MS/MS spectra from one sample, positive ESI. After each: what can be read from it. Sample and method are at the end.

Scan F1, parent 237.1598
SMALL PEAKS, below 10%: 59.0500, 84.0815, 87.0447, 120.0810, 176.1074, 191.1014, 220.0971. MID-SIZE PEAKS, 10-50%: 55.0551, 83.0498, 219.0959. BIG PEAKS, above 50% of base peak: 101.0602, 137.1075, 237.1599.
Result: Composition C13H21N2O2+; not identified further. Estimated probability 0.98. Retention time: 46 s.
Peaks:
  55.0551: C4H7+
  59.0500: C3H7O+
  83.0498: C5H7O+
  101.0602: C5H9O2+
  137.1075: C8H13N2+
  237.1599: C13H21N2O2+ precursor

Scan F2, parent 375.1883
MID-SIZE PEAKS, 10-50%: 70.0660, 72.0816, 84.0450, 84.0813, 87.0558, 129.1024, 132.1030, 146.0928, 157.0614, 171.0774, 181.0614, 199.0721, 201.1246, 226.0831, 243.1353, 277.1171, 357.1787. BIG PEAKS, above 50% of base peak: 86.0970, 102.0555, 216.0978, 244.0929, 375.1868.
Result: C15H27N4O7+; most likely C15H26N4O7 as [M+H]+. No structure assigned. Estimated probability 0.96. Retention time: 42 s.
Peaks:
  70.0660: C4H8N+
  72.0816: C4H10N+
  84.0450: C4H6NO+
  84.0813: C5H10N+
  86.0970: C5H12N+
  87.0558: C3H7N2O+
  102.0555: C4H8NO2+
  129.1024: C6H13N2O+
  132.1030: C6H14NO2+
  146.0928: C5H12N3O2+
  157.0614: C6H9N2O3+
  171.0774: C7H11N2O3+
  181.0614: C8H9N2O3+
  199.0721: C8H11N2O4+
  201.1246: C9H17N2O3+
  216.0978: C8H14N3O4+
  226.0831: C9H12N3O4+
  243.1353: C11H19N2O4+
  244.0929: C9H14N3O5+
  357.1787: C15H25N4O6+ loss of H2O
  375.1868: C15H27N4O7+ precursor
Possible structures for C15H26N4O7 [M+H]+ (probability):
  0.09 Asn-Glu-Ile, CCC(C)C(NC(=O)C(CCC(=O)O)NC(=O)C(N)CC(N)=O)C(=O)O
  0.06 Asn-Glu-Leu, CC(C)CC(NC(=O)C(CCC(=O)O)NC(=O)C(N)CC(N)=O)C(=O)O
  0.85 other

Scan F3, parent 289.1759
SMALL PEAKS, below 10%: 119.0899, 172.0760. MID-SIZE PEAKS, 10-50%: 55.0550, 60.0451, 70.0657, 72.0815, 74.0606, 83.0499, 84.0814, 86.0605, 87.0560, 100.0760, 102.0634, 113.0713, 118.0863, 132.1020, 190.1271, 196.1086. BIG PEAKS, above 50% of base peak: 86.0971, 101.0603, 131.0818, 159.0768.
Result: Composition C13H25N2O5+; not identified further. Estimated probability 0.93. Retention time: 41 s.
Peaks:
  55.0550: C4H7+
  60.0451: C2H6NO+
  70.0657: C4H8N+
  72.0815: C4H10N+
  74.0606: C3H8NO+
  83.0499: C5H7O+
  84.0814: C5H10N+
  86.0605: C4H8NO+
  86.0971: C5H12N+
  87.0560: C3H7N2O+
  100.0760: C5H10NO+
  101.0603: C5H9O2+
  113.0713: C5H9N2O+
  118.0863: C5H12NO2+
  131.0818: C5H11N2O2+
  132.1020: C6H14NO2+
  159.0768: C6H11N2O3+
  172.0760: C11H10NO+

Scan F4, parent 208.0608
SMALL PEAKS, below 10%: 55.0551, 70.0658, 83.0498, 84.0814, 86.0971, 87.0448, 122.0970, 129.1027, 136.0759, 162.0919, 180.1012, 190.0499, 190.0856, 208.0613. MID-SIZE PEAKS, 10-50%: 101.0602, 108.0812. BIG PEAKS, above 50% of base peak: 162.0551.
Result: C10H10NO4+; most likely C10H9NO4 as [M+H]+. No structure assigned. Estimated probability 0.91. Retention time: 41 s.
Peaks:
  55.0551: C4H7+
  108.0812: C7H10N+ loss of C3O4
  162.0551: C9H8NO2+ loss of CH2O2
  190.0499: C10H8NO3+ loss of H2O
  208.0613: C10H10NO4+ precursor

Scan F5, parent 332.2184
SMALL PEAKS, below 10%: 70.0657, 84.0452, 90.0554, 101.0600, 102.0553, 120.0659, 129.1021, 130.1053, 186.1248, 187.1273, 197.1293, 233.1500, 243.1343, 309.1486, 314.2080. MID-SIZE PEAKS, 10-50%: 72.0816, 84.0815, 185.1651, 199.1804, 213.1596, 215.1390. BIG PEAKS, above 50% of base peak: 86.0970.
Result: C15H30N3O5+; most likely C15H29N3O5 as [M+H]+. No structure assigned. Estimated probability 0.97. Retention time: 41 s.
Peaks:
  70.0657: C4H8N+
  72.0816: C4H10N+
  84.0452: C4H6NO+
  84.0815: C5H10N+
  86.0970: C5H12N+
  129.1021: C6H13N2O+
  185.1651: C10H21N2O+
  199.1804: C11H23N2O+
  213.1596: C11H21N2O2+
  215.1390: C10H19N2O3+
Possible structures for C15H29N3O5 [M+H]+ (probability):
  0.09 Leu-Val-Thr, CC(C)CC(N)C(=O)NC(C(=O)NC(C(=O)O)C(C)O)C(C)C
  0.03 Ile-Val-Thr, CCC(C)C(N)C(=O)NC(C(=O)NC(C(=O)O)C(C)O)C(C)C
  0.88 other

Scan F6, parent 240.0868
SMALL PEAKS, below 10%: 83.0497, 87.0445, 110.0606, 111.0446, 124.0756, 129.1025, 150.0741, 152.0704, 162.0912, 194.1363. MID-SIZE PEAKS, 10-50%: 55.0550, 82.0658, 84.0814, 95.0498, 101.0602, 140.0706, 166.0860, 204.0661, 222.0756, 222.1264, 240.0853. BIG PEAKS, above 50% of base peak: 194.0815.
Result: C11H14NO5+; most likely C11H13NO5 as [M+H]+. No structure assigned. Estimated probability 0.76. Retention time: 44 s.
Peaks:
  55.0550: C4H7+
  82.0658: C5H8N+
  83.0497: C5H7O+
  84.0814: C5H10N+
  87.0445: C4H7O2+
  95.0498: C6H7O+
  101.0602: C5H9O2+
  110.0606: C6H8NO+
  111.0446: C6H7O2+
  124.0756: C7H10NO+
  140.0706: C7H10NO2+
  152.0704: C8H10NO2+ loss of C3H4O3
  162.0912: C10H12NO+ loss of CH2O4
  166.0860: C9H12NO2+ loss of C2H2O3
  194.0815: C10H12NO3+ loss of CH2O2
  204.0661: C11H10NO3+ loss of 2 H2O
  240.0853: C11H14NO5+ precursor

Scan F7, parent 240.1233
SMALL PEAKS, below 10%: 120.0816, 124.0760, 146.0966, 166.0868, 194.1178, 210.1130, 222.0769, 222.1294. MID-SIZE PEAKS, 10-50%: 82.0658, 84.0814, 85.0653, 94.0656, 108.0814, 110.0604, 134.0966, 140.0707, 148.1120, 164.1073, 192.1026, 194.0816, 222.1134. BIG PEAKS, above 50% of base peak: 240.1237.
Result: Composition C12H18NO4+; not identified further. Estimated probability 0.99. Retention time: 46 s.
Peaks:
  82.0658: C5H8N+
  84.0814: C5H10N+
  85.0653: C5H9O+
  94.0656: C6H8N+
  108.0814: C7H10N+
  110.0604: C6H8NO+
  120.0816: C8H10N+
  124.0760: C7H10NO+
  134.0966: C9H12N+
  140.0707: C7H10NO2+
  146.0966: C10H12N+ loss of C2H6O4
  148.1120: C10H14N+ loss of C2H4O4
  164.1073: C10H14NO+ loss of C2H4O3
  166.0868: C9H12NO2+ loss of C3H6O2
  192.1026: C11H14NO2+ loss of CH4O2
  194.0816: C10H12NO3+ loss of C2H6O
  194.1178: C11H16NO2+ loss of CH2O2
  210.1130: C11H16NO3+ loss of CH2O
  222.1134: C12H16NO3+ loss of H2O
  240.1237: C12H18NO4+ precursor

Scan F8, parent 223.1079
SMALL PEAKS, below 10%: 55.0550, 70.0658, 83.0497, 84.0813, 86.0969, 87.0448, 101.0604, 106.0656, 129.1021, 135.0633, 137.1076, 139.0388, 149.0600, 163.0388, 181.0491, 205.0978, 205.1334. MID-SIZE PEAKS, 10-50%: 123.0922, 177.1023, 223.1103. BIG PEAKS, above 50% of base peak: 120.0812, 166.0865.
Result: Composition C11H15N2O3+; not identified further. Estimated probability 1.00. Retention time: 46 s.
Peaks:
  55.0550: C4H7+
  84.0813: C5H10N+
  101.0604: C5H9O2+
  120.0812: C8H10N+
  123.0922: C7H11N2+
  163.0388: C9H7O3+ loss of C2H8N2
  166.0865: C9H12NO2+ loss of C2H3NO
  177.1023: C10H13N2O+ loss of CH2O2
  223.1103: C11H15N2O3+ precursor

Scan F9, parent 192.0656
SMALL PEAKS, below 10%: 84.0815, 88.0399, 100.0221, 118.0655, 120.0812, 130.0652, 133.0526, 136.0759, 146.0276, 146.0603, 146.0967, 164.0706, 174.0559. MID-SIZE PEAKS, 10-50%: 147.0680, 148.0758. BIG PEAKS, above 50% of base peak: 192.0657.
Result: C10H10NO3+; most likely C10H9NO3 as [M+H]+. No structure assigned. Estimated probability 0.96. Retention time: 45 s.
Peaks:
  88.0399: C3H6NO2+
  118.0655: C8H8N+ loss of C2H2O3
  120.0812: C8H10N+ loss of C2O3
  130.0652: C9H8N+ loss of CH2O3
  133.0526: C8H7NO+•
  146.0603: C9H8NO+ loss of CH2O2
  147.0680: C9H9NO+•
  148.0758: C9H10NO+ loss of CO2
  164.0706: C9H10NO2+ loss of CO
  192.0657: C10H10NO3+ precursor

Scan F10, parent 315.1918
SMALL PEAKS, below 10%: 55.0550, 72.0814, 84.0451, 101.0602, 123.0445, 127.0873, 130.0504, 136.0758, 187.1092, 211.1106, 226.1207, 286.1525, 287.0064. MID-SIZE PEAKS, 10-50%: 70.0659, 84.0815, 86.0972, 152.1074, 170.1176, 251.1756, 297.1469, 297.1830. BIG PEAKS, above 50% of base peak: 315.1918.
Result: Tentative composition C15H27N2O5+. Estimated probability 0.74. Retention time: 48 s.
Peaks:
  55.0550: C4H7+
  70.0659: C4H8N+
  72.0814: C4H10N+
  84.0451: C4H6NO+
  84.0815: C5H10N+
  86.0972: C5H12N+
  101.0602: C5H9O2+
  123.0445: C7H7O2+
  127.0873: C6H11N2O+
  130.0504: C5H8NO3+
  136.0758: C8H10NO+
  152.1074: C9H14NO+
  170.1176: C9H16NO2+
  187.1092: C8H15N2O3+
  226.1207: C12H18O4+•
  251.1756: C14H23N2O2+ loss of CH2O2 + H2O
  286.1525: C13H22N2O5+•
  297.1830: C15H25N2O4+ loss of H2O
  315.1918: C15H27N2O5+ precursor

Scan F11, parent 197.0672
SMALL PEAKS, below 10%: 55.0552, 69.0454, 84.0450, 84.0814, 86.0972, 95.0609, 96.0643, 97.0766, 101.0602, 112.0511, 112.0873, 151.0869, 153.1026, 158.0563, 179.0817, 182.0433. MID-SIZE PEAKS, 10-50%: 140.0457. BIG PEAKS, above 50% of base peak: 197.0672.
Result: Tentative: 1,7-dimethyluric acid (C7H8N4O3, [M+H]+), Cn1c(=O)[nH]c2[nH]c(=O)n(C)c2c1=O, or a close isomer. Retention time: 40 s.
Peaks:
  69.0454: C3H5N2+
  112.0511: C4H6N3O+ loss of C3H3NO2
  140.0457: C5H6N3O2+ loss of C2H3NO
  158.0563: C5H8N3O3+ loss of C2HN
  197.0672: C7H9N4O3+ precursor

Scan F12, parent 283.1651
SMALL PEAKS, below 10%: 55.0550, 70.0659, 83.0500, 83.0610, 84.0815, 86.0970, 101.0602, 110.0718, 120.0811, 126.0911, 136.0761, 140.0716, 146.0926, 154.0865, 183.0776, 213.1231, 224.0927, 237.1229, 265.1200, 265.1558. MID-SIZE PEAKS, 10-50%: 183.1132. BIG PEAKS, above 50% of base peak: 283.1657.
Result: Tentative composition C14H23N2O4+. Estimated probability 0.57. Retention time: 42 s.
Peaks:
  55.0550: C4H7+
  70.0659: C4H8N+
  83.0500: C5H7O+
  83.0610: C4H7N2+
  84.0815: C5H10N+
  86.0970: C5H12N+
  101.0602: C5H9O2+
  120.0811: C8H10N+
  126.0911: C7H12NO+
  136.0761: C8H10NO+
  140.0716: C7H10NO2+
  154.0865: C8H12NO2+
  183.0776: C8H11N2O3+
  183.1132: C9H15N2O2+
  224.0927: C11H14NO4+ loss of C3H9N
  265.1558: C14H21N2O3+ loss of H2O
  283.1657: C14H23N2O4+ precursor

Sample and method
Organism or sample type: Homo sapiens
MS platform: Q Exactive
Sample metadata: material: feces; extract: methanol-water (1:1); treatment: anti-inflammatory diet; clinical group: rheumatoid arthritis; method: C18 reverse phase, ESI positive, Q Exactive; time: visit T1
Data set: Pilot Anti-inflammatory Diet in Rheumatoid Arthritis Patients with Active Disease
Keywords: rheumatoid arthritis, diet
